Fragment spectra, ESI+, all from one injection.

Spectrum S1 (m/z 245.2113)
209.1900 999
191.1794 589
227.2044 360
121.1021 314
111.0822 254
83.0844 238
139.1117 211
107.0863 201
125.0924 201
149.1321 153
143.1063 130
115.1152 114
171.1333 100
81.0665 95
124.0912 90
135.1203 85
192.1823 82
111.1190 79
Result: Composition C14H29O3+; not identified further. This ion alone may not settle the call. Elutes at 5.3 min.
Assigned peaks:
- 209.1900 C14H25O+ (2 H2O lost)
- 191.1794 C14H23+ (3 H2O lost)
- 149.1321 C11H17+ (C3H12O3 lost)
- 143.1063 C8H15O2+
- 121.1021 C9H13+
- 107.0863 C8H11+

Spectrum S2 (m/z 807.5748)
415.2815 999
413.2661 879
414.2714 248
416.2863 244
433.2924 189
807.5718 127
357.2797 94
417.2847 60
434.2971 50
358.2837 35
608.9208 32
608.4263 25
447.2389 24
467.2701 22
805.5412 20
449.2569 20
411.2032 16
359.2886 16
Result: Composition C48H80NaO8+; not identified further. Elutes at 5.4 min.
Assigned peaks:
- 807.5718 C48H80NaO8+ (precursor)
- 433.2924 C24H42NaO5+
- 415.2815 C24H40NaO4+
- 413.2661 C24H38NaO4+
- 357.2797 C24H37O2+

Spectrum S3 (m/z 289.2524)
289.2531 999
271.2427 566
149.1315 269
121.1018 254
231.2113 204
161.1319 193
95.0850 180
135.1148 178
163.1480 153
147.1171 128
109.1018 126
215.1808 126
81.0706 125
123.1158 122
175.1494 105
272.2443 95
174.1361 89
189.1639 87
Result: Composition C20H33O+; not identified further. Elutes at 6.0 min.
Assigned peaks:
- 289.2531 C20H33O+ (precursor)
- 271.2427 C20H31+ (H2O lost)
- 231.2113 C17H27+ (C3H6O lost)
- 189.1639 C14H21+
- 163.1480 C12H19+
- 161.1319 C12H17+
- 147.1171 C11H15+
- 121.1018 C9H13+
- 109.1018 C8H13+
- 95.0850 C7H11+
- 81.0706 C6H9+

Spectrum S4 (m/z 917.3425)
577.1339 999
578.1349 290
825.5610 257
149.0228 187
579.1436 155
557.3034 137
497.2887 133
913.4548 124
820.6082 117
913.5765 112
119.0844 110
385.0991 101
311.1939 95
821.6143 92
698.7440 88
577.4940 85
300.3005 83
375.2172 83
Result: Unassigned. Elutes at 6.0 min.

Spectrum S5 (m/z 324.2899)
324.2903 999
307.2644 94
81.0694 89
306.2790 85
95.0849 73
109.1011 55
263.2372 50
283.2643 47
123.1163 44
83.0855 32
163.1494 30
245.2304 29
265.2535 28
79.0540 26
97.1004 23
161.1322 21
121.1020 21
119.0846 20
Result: Composition C20H38NO2+; not identified further. Elutes at 6.5 min.
Assigned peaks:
- 324.2903 C20H38NO2+ (precursor)
- 307.2644 C20H35O2+ (NH3 lost)
- 306.2790 C20H36NO+ (H2O lost)
- 283.2643 C18H35O2+ (C2H3N lost)
- 265.2535 C18H33O+ (C2H5NO lost)
- 263.2372 C18H31O+ (C2H7NO lost)
- 161.1322 C12H17+
- 123.1163 C9H15+
- 121.1020 C9H13+
- 109.1011 C8H13+
- 97.1004 C7H13+
- 95.0849 C7H11+
- 83.0855 C6H11+
- 81.0694 C6H9+
- 79.0540 C6H7+

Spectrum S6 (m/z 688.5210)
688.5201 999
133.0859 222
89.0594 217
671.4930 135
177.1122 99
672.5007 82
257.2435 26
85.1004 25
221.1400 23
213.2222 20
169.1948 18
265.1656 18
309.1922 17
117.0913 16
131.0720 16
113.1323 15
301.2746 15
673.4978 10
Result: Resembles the [M+NH4]+ spectrum of Polidocanol (CCCCCCCCCCCCOCCOCCOCCOCCOCCOCCOCCOCCOCCO, m/z 600.4681); the precursor differs by +C4H8O2. 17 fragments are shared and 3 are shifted. Formula C34H70O12, [M+NH4]+. The scaffold is a hypothesis. Elutes at 6.5 min.
Assigned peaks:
- 688.5201 C34H74NO12+ (precursor)
- 671.4930 C34H71O12+ (NH3 lost)
- 309.1922 C14H29O7+
- 301.2746 C18H37O3+
- 265.1656 C12H25O6+
- 213.2222 C14H29O+
- 177.1122 C8H17O4+
- 169.1948 C12H25+
- 133.0859 C6H13O3+
- 117.0913 C6H13O2+
- 113.1323 C8H17+
- 89.0594 C4H9O2+
- 85.1004 C6H13+

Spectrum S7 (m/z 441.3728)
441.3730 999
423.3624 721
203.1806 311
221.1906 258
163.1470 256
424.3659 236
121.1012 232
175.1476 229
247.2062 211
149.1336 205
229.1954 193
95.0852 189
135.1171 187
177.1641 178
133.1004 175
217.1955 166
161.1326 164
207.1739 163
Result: Composition C30H49O2+; not identified further. Elutes at 6.6 min.
Assigned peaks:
- 441.3730 C30H49O2+ (precursor)
- 423.3624 C30H47O+ (H2O lost)
- 247.2062 C17H27O+
- 229.1954 C17H25+
- 221.1906 C15H25O+
- 217.1955 C16H25+
- 207.1739 C14H23O+
- 203.1806 C15H23+
- 177.1641 C13H21+
- 175.1476 C13H19+
- 161.1326 C12H17+
- 149.1336 C11H17+
- 135.1171 C10H15+
- 133.1004 C10H13+
- 121.1012 C9H13+
- 95.0852 C7H11+

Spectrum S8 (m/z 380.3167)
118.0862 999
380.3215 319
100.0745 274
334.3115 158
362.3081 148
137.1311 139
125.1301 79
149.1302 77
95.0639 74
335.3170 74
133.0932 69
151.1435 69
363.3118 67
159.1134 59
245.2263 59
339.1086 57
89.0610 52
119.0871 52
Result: Ion C23H42NO3+, likely [M+H]+ of C23H41NO3; structure open. Elutes at 7.1 min.
Assigned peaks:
- 334.3115 C22H40NO+ (CH2O2 lost)
- 245.2263 C18H29+
- 118.0862 C5H12NO2+

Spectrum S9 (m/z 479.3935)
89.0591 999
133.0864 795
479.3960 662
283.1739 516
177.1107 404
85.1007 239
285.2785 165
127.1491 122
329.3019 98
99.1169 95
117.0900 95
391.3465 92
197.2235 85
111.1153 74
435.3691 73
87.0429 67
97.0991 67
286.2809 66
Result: Ion C26H55O7+, likely [M+H]+ of C26H54O7; structure open. Likely class: Organooxygen compounds. Elutes at 7.3 min.
Structure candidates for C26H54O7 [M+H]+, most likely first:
- 47% 3,6,9,12,15,18-Hexaoxadotriacontan-1-ol, CCCCCCCCCCCCCCOCCOCCOCCOCCOCCOCCO
- 53% other
Assigned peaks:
- 479.3960 C26H55O7+ (precursor)
- 435.3691 C24H51O6+ (C2H4O lost)
- 285.2785 C18H37O2+
- 127.1491 C9H19+
- 99.1169 C7H15+
- 85.1007 C6H13+

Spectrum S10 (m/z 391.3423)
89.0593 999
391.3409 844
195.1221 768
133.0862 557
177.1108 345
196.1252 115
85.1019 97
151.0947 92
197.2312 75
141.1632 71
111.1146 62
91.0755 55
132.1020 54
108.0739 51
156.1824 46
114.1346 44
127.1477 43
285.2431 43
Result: Ion C22H47O5+, likely [M+H]+ of C22H46O5; structure open. Elutes at 7.3 min.
Structure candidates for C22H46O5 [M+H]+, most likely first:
- 48% 2-[2-[2-(2-tetradecoxyethoxy)ethoxy]ethoxy]ethanol, CCCCCCCCCCCCCCOCCOCCOCCOCCO
- 52% other
Assigned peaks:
- 391.3409 C22H47O5+ (precursor)
- 195.1221 C8H19O5+
- 141.1632 C10H21+
- 127.1477 C9H19+
- 91.0755 C4H11O2+
- 85.1019 C6H13+

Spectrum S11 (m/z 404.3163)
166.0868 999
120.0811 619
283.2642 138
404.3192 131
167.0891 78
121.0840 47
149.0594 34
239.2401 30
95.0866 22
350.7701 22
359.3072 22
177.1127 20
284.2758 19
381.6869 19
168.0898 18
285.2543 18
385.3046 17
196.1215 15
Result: Level 2: Phe-C16:0 | C25H41NO3 | [M+H]+ | CCCCCCCCCCCCCCCC(=O)NC(Cc1ccccc1)C(=O)O The spectrum does not separate it from FA 16:0 amide of phenylalanine. Elutes at 7.5 min.
Assigned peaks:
- 404.3192 C25H42NO3+ (precursor)
- 283.2642 C18H35O2+
- 166.0868 C9H12NO2+
- 149.0594 C9H9O2+
- 120.0811 C8H10N+
- 95.0866 C7H11+

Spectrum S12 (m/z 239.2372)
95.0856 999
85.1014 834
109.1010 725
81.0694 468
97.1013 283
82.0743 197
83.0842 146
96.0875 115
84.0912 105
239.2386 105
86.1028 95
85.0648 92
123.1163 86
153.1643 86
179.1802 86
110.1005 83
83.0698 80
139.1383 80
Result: Composition C16H31O+; not identified further. Elutes at 7.6 min.
Assigned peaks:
- 239.2386 C16H31O+ (precursor)
- 179.1802 C13H23+ (C3H8O lost)
- 153.1643 C11H21+ (C5H10O lost)
- 123.1163 C9H15+
- 109.1010 C8H13+
- 97.1013 C7H13+
- 95.0856 C7H11+
- 85.1014 C6H13+
- 85.0648 C5H9O+
- 81.0694 C6H9+

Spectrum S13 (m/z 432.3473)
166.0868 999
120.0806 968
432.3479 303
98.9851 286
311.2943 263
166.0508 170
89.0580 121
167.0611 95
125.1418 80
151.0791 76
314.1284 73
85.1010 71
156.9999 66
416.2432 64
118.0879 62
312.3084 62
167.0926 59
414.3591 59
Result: Composition C27H46NO3+; not identified further. Elutes at 8.0 min.
Assigned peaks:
- 432.3479 C27H46NO3+ (precursor)
- 311.2943 C20H39O2+
- 166.0868 C9H12NO2+
- 166.0508 C8H8NO3+
- 120.0806 C8H10N+
- 85.1010 C6H13+

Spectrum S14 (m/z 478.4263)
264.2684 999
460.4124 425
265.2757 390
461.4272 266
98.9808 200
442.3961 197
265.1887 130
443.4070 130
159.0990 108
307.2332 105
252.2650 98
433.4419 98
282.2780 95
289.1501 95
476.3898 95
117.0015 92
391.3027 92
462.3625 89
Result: Fragments are those of a ceramide. Mass fits Cer 18:1;O2/12:2, C30H55NO3, as [M+H]+. Elutes at 8.4 min.
Assigned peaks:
- 264.2684 C18H34N+

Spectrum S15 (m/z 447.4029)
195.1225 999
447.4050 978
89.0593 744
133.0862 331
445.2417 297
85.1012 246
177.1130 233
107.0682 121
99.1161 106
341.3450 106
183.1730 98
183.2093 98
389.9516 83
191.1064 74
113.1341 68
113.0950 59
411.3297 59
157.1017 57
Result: Ion C26H55O5+, likely [M+H]+ of C26H54O5; structure open. Elutes at 8.5 min.
Structure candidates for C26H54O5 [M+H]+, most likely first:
- 49% 2-[2-[2-(2-octadecoxyethoxy)ethoxy]ethoxy]ethanol, CCCCCCCCCCCCCCCCCCOCCOCCOCCOCCO
- 51% other
Assigned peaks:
- 447.4050 C26H55O5+ (precursor)
- 195.1225 C8H19O5+
- 99.1161 C7H15+
- 85.1012 C6H13+

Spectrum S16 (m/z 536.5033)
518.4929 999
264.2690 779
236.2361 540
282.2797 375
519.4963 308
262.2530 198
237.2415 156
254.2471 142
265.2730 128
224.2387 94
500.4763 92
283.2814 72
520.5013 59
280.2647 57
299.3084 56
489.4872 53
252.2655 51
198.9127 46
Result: Level 3: Cer 34:2;O2 | C34H65NO3 | [M+H]+. Elutes at 9.4 min.
Assigned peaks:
- 518.4929 C34H64NO2+ (H2O lost)
- 282.2797 C18H36NO+
- 280.2647 C18H34NO+
- 264.2690 C18H34N+
- 262.2530 C18H32N+

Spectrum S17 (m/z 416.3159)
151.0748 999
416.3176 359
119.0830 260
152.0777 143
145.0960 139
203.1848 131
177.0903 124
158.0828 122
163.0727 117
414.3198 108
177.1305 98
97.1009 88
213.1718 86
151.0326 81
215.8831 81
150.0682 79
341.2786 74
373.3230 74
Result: Composition C26H42NO3+; not identified further. Elutes at 9.4 min.
Assigned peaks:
- 416.3176 C26H42NO3+ (precursor)
- 177.0903 C11H13O2+
- 151.0748 C9H11O2+
- 97.1009 C7H13+

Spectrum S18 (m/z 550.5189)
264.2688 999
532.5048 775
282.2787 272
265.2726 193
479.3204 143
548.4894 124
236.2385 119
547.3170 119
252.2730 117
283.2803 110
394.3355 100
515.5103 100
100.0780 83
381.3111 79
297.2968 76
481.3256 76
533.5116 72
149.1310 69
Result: Cer 18:1;O2/17:1, C35H67NO3, [M+H]+; ceramide by its class-specific fragments. Double-bond positions are not determined. Elutes at 9.7 min.
Assigned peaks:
- 282.2787 C18H36NO+
- 264.2688 C18H34N+
- 236.2385 C16H30N+

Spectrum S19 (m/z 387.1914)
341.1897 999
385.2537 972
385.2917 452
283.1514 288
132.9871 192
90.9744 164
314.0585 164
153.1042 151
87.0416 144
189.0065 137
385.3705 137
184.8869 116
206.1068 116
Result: No annotation. Elutes at 10.1 min.

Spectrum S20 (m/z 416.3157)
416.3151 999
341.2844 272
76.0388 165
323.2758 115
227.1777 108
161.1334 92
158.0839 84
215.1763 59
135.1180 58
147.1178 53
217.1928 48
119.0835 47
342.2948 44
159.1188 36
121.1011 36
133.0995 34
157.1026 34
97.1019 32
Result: Composition C26H42NO3+; not identified further. Likely class: Steroids and steroid derivatives. Elutes at 10.4 min.
Assigned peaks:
- 416.3151 C26H42NO3+ (precursor)
- 341.2844 C24H37O+ (C2H5NO2 lost)
- 161.1334 C12H17+
- 147.1178 C11H15+
- 135.1180 C10H15+
- 121.1011 C9H13+
- 97.1019 C7H13+
- 76.0388 C2H6NO2+

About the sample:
Source: Homo sapiens
Instrument: maXis impact HD
Run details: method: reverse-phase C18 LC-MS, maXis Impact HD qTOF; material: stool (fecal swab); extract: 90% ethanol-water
Project: American Gut Phase 1 - Metabolomics
